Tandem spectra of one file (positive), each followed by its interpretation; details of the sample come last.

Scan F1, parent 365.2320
major [over 33%] at m/z 329.2108 [C21H29O3+ (loss of 2 H2O)] / 189.1637 [C14H21+] / 347.2213 [C21H31O4+ (loss of H2O)].
moderate [8 to 33%] at m/z 123.0440 [C7H7O2+] / 141.0546 [C7H9O3+] / 311.2003 [C21H27O2+ (loss of 3 H2O)] / 121.1012 [C9H13+] / 109.1012 [C8H13+] / 119.0855 [C9H11+] / 147.1168 [C11H15+] / 221.1170 [C13H17O3+] / 187.1480 [C14H19+] / 95.0491 [C6H7O+] / 330.2142 / 243.1378 / 145.1011 [C11H13+] / 133.1012 [C10H13+] / 293.1898 [C21H25O+ (loss of H8O4)].
Annotation?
Ion formula C21H33O5+; adduct and structure open. Retention time: 4.5 min.

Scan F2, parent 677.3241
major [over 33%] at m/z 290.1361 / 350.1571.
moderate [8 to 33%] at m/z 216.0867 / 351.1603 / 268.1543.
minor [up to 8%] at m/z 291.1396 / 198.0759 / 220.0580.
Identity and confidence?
Not annotated. Retention time: 4.3 min.

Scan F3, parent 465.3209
major [over 33%] at m/z 289.2161 [C19H29O2+] / 253.1950 [C19H25+] / 271.2056 [C19H27O+] / 447.3100 [C27H43O5+ (loss of H2O)].
moderate [8 to 33%] at m/z 429.2990 [C27H41O4+ (loss of 2 H2O)] / 290.2194 / 254.1985 / 465.3173 [C27H45O6+ precursor] / 393.2783 [C27H37O2+ (loss of H8O4)] / 448.3131.
minor [up to 8%] at m/z 272.2090 / 159.1168 [C12H15+] / 411.2887 [C27H39O3+ (loss of 3 H2O)] / 109.1012 [C8H13+] / 371.2577 [C24H35O3+ (loss of C3H10O3)] / 147.1168 [C11H15+] / 145.1011 [C11H13+] / 85.0648 [C5H9O+].
Annotation?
Ion formula C27H45O6+; adduct and structure open. Likely class: Steroids and steroid derivatives. Retention time: 4.3 min.

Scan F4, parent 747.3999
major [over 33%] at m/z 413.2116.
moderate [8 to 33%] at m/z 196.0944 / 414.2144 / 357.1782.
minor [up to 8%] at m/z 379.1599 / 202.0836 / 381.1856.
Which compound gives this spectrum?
Unknown. Retention time: 4.4 min.

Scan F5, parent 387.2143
major [over 33%] at m/z 387.2140 [C21H32NaO5+ precursor] / 247.1668 [C14H24NaO2+].
minor [up to 8%] at m/z 248.1701 / 163.0366 [C7H8NaO3+] / 246.1547 / 245.1514 / 95.0856.
Annotation?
Ion C21H32NaO5+, likely [M+Na]+ of C21H32O5; structure open. Retention time: 4.4 min.
Candidates for C21H32O5 [M+Na]+, with the chance of each: Talarolutin B, CC1CC(=O)C2=C(O1)OC1(C)CCC3C(C)(C)C(O)CC(O)C3(C)C1C2, p=0.21; Tricycloalternarene 6a, CC(CCC(O)C(C)(C)O)C1=CCC2(C)OC3=C(CC12)C(=O)CCC3O, p=0.11; Tricycloalternarene E, CC(CO)CCCC(C)C1=CCC2(C)OC3=C(CC12O)C(=O)C(O)CC3, p=0.11; Tricycloalternarene 6b, CC(CCC(O)C(C)(C)O)C1=CCC2(C)OC3=C(CC12)C(=O)C(O)CC3, p=0.08; other, p=0.49

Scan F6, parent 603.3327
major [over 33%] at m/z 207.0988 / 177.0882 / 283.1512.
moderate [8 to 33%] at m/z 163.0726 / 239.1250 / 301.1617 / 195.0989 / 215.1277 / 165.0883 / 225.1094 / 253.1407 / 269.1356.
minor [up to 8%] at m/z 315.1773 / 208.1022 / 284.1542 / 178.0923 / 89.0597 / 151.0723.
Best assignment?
Unassigned. Retention time: 4.3 min.

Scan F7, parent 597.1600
major [over 33%] at m/z 547.1239 [C29H23O11+ (loss of CH6O2)] / 579.1495 [C30H27O12+ (loss of H2O)] / 443.1519 / 231.0651 [C13H11O4+] / 338.1621 / 337.1595 [C25H21O+] / 399.2133 / 273.0756 [C15H13O5+] / 403.1561.
moderate [8 to 33%] at m/z 489.1537 [C28H25O8+] / 501.1187 [C28H21O9+ (loss of C2H8O4)] / 455.1113 [C27H19O7+] / 259.0603 [C14H11O5+] / 561.1392 [C30H25O11+ (loss of 2 H2O)] / 249.1068 / 483.1067 [C28H19O8+] / 597.1602 [C30H29O13+ precursor] / 445.1674.
Identity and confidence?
Ion C30H29O13+, likely [M+H]+ of C30H28O13; structure open. Retention time: 4.4 min.

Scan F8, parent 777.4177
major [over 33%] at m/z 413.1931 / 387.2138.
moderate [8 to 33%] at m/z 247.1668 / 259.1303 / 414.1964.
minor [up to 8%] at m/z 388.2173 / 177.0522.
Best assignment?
No confident match or formula. Retention time: 4.5 min.

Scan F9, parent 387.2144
major [over 33%] at m/z 387.2141 [C21H32NaO5+ precursor] / 247.1669 [C14H24NaO2+].
minor [up to 8%] at m/z 252.1596 / 179.1068 [C11H15O2+] / 229.1562 [C14H22NaO+] / 163.0365 [C7H8NaO3+] / 246.1546 / 369.2040 [C21H30NaO4+ (loss of H2O)] / 319.1542 / 161.0960 [C11H13O+] / 248.1703 / 369.0315 / 85.0284 [C4H5O2+] / 341.2092 [C20H30NaO3+ (loss of CH2O2)] / 245.1513 [C14H22NaO2+] / 241.1222 / 301.1432 / 111.0806 [C7H11O+].
What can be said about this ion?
Ion C21H32NaO5+, likely [M+Na]+ of C21H32O5; structure open. Retention time: 4.3 min.

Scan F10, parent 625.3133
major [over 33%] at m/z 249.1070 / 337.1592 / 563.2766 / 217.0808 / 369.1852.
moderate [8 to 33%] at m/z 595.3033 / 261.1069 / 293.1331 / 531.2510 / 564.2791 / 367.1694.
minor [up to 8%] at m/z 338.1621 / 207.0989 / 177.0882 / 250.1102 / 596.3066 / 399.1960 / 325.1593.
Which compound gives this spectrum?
No annotation. Retention time: 4.3 min.

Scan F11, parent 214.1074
major [over 33%] at m/z 172.0968 [C8H14NO3+ (loss of C2H2O)].
moderate [8 to 33%] at m/z 214.1075 [C10H16NO4+ precursor] / 57.0702 [C4H9+] / 95.0855 [C7H11+] / 86.0964 [C5H12N+].
minor [up to 8%] at m/z 85.0648 [C5H9O+] / 81.0699 [C6H9+] / 173.1003 / 161.1324 / 196.0969 / 69.0699 / 154.0863 / 102.0186 / 109.1012 / 83.0854 / 179.1428 / 140.0341 / 67.0544.
Annotation?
Ion formula C10H16NO4+; adduct and structure open. May be an in-source fragment. Retention time: 4.4 min.

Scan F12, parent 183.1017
major [over 33%] at m/z 183.1016 [C10H15O3+ precursor].
moderate [8 to 33%] at m/z 123.0441 [C7H7O2+ (loss of C3H8O)] / 165.0910 [C10H13O2+ (loss of H2O)] / 111.0441 [C6H7O2+ (loss of C4H8O)] / 125.0597 [C7H9O2+ (loss of C3H6O)].
minor [up to 8%] at m/z 123.0804 [C8H11O+ (loss of C2H4O2)] / 139.0754 [C8H11O2+ (loss of C2H4O)] / 93.0699 [C7H9+ (loss of C3H6O3)] / 97.0648 [C6H9O+ (loss of C4H6O2)] / 95.0855 [C7H11+ (loss of C3H4O3)] / 119.0855 [C9H11+ (loss of CH2O2 + H2O)] / 167.0702 [C9H11O3+ (loss of CH4)] / 95.0492 [C6H7O+ (loss of C4H8O2)] / 55.0545 [C4H7+] / 137.0961 [C9H13O+ (loss of CH2O2)] / 67.0543 [C5H7+] / 147.0804 [C10H11O+ (loss of 2 H2O)] / 83.0491 [C5H7O+].
Which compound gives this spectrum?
Ion C10H15O3+, likely [M+H]+ of C10H14O3; structure open. Retention time: 4.3 min.

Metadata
Organism: Alternaria
Acquired on: Q Exactive
Study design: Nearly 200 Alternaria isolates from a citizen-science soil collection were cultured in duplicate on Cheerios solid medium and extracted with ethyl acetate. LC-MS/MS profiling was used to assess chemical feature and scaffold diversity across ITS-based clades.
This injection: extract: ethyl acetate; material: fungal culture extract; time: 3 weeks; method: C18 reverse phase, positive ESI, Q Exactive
Dataset: Chemical and Genetic Fungal Diversity
Repository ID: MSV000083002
